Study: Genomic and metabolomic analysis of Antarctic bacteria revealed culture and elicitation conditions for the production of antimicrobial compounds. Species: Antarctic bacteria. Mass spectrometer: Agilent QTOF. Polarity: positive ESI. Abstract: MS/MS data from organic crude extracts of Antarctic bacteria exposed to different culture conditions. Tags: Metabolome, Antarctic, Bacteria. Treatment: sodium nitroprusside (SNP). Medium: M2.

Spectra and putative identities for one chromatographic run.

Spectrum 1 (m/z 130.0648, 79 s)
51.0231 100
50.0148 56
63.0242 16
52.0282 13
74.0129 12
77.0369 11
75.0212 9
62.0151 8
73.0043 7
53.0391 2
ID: Quinoline, C9H7N, [M+H]+, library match (level 2). SMILES c1ccc2ncccc2c1.
Fragment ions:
  77.0369 = C6H5+ phenyl
  63.0242 = C5H3+ (C4H5N lost)
  51.0231 = C4H3+ (C5H5N lost)

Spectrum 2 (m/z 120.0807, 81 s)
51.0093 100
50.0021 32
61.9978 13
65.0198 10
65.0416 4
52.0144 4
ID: Composition C8H10N+; not identified further.
Fragment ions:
  50.0021 = C3N+ (C5H10 lost)

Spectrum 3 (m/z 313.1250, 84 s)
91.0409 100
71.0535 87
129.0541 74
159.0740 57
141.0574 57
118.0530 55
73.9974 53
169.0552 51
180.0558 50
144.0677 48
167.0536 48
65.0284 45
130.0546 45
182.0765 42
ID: Not annotated.

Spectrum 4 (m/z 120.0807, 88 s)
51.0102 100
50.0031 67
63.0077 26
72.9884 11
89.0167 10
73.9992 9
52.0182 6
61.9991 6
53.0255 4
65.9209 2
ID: Composition C8H10N+; not identified further.
Fragment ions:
  52.0182 = C3H2N+ (C5H8 lost)
  50.0031 = C3N+ (C5H10 lost)

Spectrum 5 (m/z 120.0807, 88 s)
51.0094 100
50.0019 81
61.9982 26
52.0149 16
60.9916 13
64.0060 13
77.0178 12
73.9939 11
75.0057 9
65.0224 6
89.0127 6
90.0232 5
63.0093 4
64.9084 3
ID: Composition C8H10N+; not identified further.
Fragment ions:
  50.0019 = C3N+ (C5H10 lost)

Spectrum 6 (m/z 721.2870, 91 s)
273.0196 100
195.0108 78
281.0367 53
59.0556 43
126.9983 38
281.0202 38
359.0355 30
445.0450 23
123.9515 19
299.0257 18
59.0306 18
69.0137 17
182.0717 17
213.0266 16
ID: Unknown.

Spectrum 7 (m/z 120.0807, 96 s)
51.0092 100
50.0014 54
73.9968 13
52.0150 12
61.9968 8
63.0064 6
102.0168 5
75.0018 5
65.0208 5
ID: Composition C8H10N+; not identified further.
Fragment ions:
  50.0014 = C3N+ (C5H10 lost)

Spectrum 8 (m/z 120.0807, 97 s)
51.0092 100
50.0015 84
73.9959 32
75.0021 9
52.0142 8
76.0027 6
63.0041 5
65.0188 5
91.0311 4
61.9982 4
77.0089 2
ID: Composition C8H10N+; not identified further.
Fragment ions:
  50.0015 = C3N+ (C5H10 lost)

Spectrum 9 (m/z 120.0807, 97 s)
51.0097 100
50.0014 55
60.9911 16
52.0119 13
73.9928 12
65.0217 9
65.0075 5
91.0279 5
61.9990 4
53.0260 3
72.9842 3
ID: Composition C8H10N+; not identified further.
Fragment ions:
  50.0014 = C3N+ (C5H10 lost)

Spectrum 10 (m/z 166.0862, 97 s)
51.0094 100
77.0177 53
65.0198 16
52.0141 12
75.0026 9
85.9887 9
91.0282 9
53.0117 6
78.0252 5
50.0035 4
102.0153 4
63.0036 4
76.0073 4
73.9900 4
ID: C9H12NO2+; most likely C9H11NO2 as [M+H]+. No structure assigned.
Chance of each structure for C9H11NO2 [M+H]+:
  4-(Dimethylamino)benzoic acid, CN(C)c1ccc(C(=O)O)cc1 0.17
  Phenylalanine, NC(Cc1ccccc1)C(=O)O 0.11
  Methyl 2-(methylamino)benzoate, CNc1ccccc1C(=O)OC 0.03
  not listed 0.69
Fragment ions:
  50.0035 = C3N+

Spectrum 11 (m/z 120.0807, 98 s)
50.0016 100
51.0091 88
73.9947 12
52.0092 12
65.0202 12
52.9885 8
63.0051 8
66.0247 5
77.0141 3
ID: Composition C8H10N+; not identified further.
Fragment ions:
  50.0016 = C3N+ (C5H10 lost)

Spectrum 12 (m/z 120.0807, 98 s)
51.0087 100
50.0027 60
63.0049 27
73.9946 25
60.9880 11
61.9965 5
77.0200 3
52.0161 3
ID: Composition C8H10N+; not identified further.
Fragment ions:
  50.0027 = C3N+ (C5H10 lost)

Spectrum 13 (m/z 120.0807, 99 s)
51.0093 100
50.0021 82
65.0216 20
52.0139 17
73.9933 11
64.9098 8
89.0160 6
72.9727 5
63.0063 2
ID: Composition C8H10N+; not identified further.
Fragment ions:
  50.0021 = C3N+ (C5H10 lost)

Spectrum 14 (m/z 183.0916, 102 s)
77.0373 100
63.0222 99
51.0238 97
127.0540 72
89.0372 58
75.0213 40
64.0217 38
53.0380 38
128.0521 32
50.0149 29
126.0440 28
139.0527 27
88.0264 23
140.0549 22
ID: C12H11N2+; most likely C12H10N2 as [M+H]+. No structure assigned.
Chance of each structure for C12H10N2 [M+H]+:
  5,10-dihydrophenazine, c1ccc2c(c1)Nc1ccccc1N2 0.07
  9H-carbazol-3-amine, Nc1ccc2[nH]c3ccccc3c2c1 0.05
  not listed 0.88
Fragment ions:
  139.0527 = C11H7+ (CH4N2 lost)
  127.0540 = C10H7+ (C2H4N2 lost)
  89.0372 = C7H5+ (C5H6N2 lost)
  77.0373 = C6H5+
  63.0222 = C5H3+
  53.0380 = C4H5+
  51.0238 = C4H3+

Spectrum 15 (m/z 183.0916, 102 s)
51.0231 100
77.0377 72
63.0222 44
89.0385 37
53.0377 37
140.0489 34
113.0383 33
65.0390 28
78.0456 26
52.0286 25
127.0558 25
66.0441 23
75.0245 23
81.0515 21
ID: C12H11N2+; most likely C12H10N2 as [M+H]+. No structure assigned.
Chance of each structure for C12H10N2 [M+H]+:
  5,10-dihydrophenazine, c1ccc2c(c1)Nc1ccccc1N2 0.07
  9H-carbazol-3-amine, Nc1ccc2[nH]c3ccccc3c2c1 0.05
  not listed 0.88
Fragment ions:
  140.0489 = C10H6N+ (C2H5N lost)
  113.0383 = C9H5+ (C3H6N2 lost)
  89.0385 = C7H5+ (C5H6N2 lost)
  77.0377 = C6H5+
  65.0390 = C5H5+
  63.0222 = C5H3+
  53.0377 = C4H5+
  51.0231 = C4H3+

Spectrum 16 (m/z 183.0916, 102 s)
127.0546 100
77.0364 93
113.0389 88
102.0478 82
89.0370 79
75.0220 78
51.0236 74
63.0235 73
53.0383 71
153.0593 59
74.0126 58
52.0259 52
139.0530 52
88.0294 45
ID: C12H11N2+; most likely C12H10N2 as [M+H]+. No structure assigned.
Fragment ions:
  139.0530 = C11H7+ (CH4N2 lost)
  127.0546 = C10H7+ (C2H4N2 lost)
  113.0389 = C9H5+ (C3H6N2 lost)
  89.0370 = C7H5+ (C5H6N2 lost)
  63.0235 = C5H3+
  53.0383 = C4H5+
  51.0236 = C4H3+

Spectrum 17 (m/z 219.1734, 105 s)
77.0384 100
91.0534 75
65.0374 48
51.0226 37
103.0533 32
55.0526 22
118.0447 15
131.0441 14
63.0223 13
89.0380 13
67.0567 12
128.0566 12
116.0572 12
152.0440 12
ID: Composition C15H23O+; not identified further.
Fragment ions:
  103.0533 = C8H7+
  91.0534 = C7H7+
  89.0380 = C7H5+
  77.0384 = C6H5+
  65.0374 = C5H5+
  63.0223 = C5H3+
  55.0526 = C4H7+
  51.0226 = C4H3+

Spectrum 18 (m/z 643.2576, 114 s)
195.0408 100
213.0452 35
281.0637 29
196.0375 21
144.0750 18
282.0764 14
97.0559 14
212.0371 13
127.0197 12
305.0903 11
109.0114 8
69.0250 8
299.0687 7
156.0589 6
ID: No annotation.

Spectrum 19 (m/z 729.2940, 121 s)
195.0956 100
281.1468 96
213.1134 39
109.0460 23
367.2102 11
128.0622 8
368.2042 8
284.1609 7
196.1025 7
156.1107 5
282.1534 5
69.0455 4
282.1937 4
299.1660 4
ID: Unassigned.

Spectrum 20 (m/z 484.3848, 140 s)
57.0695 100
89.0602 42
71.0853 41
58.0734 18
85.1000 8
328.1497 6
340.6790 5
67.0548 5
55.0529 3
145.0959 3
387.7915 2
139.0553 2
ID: C24H54NO8+; most likely C24H50O8 as [M+NH4]+. No structure assigned.
Chance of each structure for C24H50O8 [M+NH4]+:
  CCCCCCCCCCOCCOCCOCCOCCOCCOCCOCCO 0.50
  CC(C)CCCCCCCOCCOCCOCCOCCOCCOCCOCCO 0.05
  CCCCCCCCOCCOCCOCCOCCOCCOCCOCCOCC 0.04
  not listed 0.41
Fragment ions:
  89.0602 = C4H9O2+
  85.1000 = C6H13+
  71.0853 = C5H11+
  67.0548 = C5H7+
  57.0695 = C4H9+

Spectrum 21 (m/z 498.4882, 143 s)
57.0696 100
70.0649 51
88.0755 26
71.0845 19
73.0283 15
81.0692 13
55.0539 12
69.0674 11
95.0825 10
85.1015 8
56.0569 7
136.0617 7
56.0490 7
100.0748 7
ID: Composition C31H64NO3+; not identified further.
Fragment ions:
  85.1015 = C6H13+
  81.0692 = C6H9+
  73.0283 = C3H5O2+
  71.0845 = C5H11+
  57.0696 = C4H9+
  55.0539 = C4H7+

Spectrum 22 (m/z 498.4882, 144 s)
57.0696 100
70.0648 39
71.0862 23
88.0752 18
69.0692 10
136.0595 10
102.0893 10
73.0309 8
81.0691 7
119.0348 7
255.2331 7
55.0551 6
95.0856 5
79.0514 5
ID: Composition C31H64NO3+; not identified further.
Fragment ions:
  255.2331 = C16H31O2+
  95.0856 = C7H11+
  81.0691 = C6H9+
  71.0862 = C5H11+
  69.0692 = C5H9+
  57.0696 = C4H9+
  55.0551 = C4H7+

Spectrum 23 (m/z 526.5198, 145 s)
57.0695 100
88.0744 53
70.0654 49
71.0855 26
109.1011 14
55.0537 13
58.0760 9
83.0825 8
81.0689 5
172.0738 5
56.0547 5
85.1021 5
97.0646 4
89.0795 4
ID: Composition C33H68NO3+; not identified further.
Fragment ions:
  109.1011 = C8H13+
  97.0646 = C6H9O+
  85.1021 = C6H13+
  81.0689 = C6H9+
  71.0855 = C5H11+
  57.0695 = C4H9+
  55.0537 = C4H7+

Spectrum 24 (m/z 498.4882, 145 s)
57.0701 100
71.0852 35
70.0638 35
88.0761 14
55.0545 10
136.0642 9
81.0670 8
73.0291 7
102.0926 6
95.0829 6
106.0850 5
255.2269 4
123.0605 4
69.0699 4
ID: Composition C31H64NO3+; not identified further.
Fragment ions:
  73.0291 = C3H5O2+
  71.0852 = C5H11+
  57.0701 = C4H9+
  55.0545 = C4H7+

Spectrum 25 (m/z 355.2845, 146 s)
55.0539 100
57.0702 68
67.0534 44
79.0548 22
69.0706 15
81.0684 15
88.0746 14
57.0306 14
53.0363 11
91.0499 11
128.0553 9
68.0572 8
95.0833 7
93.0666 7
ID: Composition C21H39O4+; not identified further.
Fragment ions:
  81.0684 = C6H9+
  79.0548 = C6H7+
  69.0706 = C5H9+
  67.0534 = C5H7+
  57.0702 = C4H9+
  55.0539 = C4H7+

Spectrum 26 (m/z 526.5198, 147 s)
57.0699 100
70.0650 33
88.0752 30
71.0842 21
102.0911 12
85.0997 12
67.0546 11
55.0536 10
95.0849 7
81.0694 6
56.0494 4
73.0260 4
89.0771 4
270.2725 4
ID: Composition C33H68NO3+; not identified further.
Fragment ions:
  95.0849 = C7H11+
  85.0997 = C6H13+
  81.0694 = C6H9+
  71.0842 = C5H11+
  67.0546 = C5H7+
  57.0699 = C4H9+
  55.0536 = C4H7+

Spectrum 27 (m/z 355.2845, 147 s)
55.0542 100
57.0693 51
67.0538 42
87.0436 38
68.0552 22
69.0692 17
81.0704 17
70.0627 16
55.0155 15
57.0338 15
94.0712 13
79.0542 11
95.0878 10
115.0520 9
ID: Composition C21H39O4+; not identified further.
Fragment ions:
  87.0436 = C4H7O2+
  81.0704 = C6H9+
  79.0542 = C6H7+
  69.0692 = C5H9+
  67.0538 = C5H7+
  57.0693 = C4H9+
  57.0338 = C3H5O+
  55.0542 = C4H7+

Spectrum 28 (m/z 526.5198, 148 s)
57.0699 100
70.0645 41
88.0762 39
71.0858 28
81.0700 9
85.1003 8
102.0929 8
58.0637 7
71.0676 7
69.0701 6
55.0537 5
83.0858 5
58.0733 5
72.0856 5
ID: Composition C33H68NO3+; not identified further.
Fragment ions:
  85.1003 = C6H13+
  83.0858 = C6H11+
  81.0700 = C6H9+
  71.0858 = C5H11+
  69.0701 = C5H9+
  57.0699 = C4H9+
  55.0537 = C4H7+

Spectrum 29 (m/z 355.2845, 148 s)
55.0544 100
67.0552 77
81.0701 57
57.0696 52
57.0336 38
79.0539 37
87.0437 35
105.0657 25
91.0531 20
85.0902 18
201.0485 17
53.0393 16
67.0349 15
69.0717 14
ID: Composition C21H39O4+; not identified further.
Fragment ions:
  91.0531 = C7H7+
  87.0437 = C4H7O2+
  81.0701 = C6H9+
  79.0539 = C6H7+
  67.0552 = C5H7+
  57.0696 = C4H9+
  57.0336 = C3H5O+
  55.0544 = C4H7+
  53.0393 = C4H5+

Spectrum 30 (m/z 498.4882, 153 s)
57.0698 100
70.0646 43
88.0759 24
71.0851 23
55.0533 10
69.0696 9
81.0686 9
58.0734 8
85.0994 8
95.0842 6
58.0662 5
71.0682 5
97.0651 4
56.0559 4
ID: Composition C31H64NO3+; not identified further.
Fragment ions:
  95.0842 = C7H11+
  85.0994 = C6H13+
  81.0686 = C6H9+
  71.0851 = C5H11+
  69.0696 = C5H9+
  57.0698 = C4H9+
  55.0533 = C4H7+

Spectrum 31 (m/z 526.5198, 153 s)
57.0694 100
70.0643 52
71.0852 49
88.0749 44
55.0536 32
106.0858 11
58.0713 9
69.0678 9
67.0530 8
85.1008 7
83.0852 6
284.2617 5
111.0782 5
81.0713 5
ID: Composition C33H68NO3+; not identified further.
Fragment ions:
  85.1008 = C6H13+
  83.0852 = C6H11+
  71.0852 = C5H11+
  67.0530 = C5H7+
  57.0694 = C4H9+
  55.0536 = C4H7+

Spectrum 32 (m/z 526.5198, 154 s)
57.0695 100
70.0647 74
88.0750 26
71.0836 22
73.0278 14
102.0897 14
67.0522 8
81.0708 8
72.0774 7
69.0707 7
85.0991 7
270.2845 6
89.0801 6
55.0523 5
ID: Composition C33H68NO3+; not identified further.
Fragment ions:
  81.0708 = C6H9+
  73.0278 = C3H5O2+
  69.0707 = C5H9+
  57.0695 = C4H9+

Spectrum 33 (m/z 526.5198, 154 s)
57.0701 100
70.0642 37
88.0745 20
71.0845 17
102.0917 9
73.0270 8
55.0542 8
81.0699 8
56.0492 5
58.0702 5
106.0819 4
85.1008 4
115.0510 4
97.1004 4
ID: Composition C33H68NO3+; not identified further.
Fragment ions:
  85.1008 = C6H13+
  81.0699 = C6H9+
  73.0270 = C3H5O2+
  71.0845 = C5H11+
  57.0701 = C4H9+
  55.0542 = C4H7+
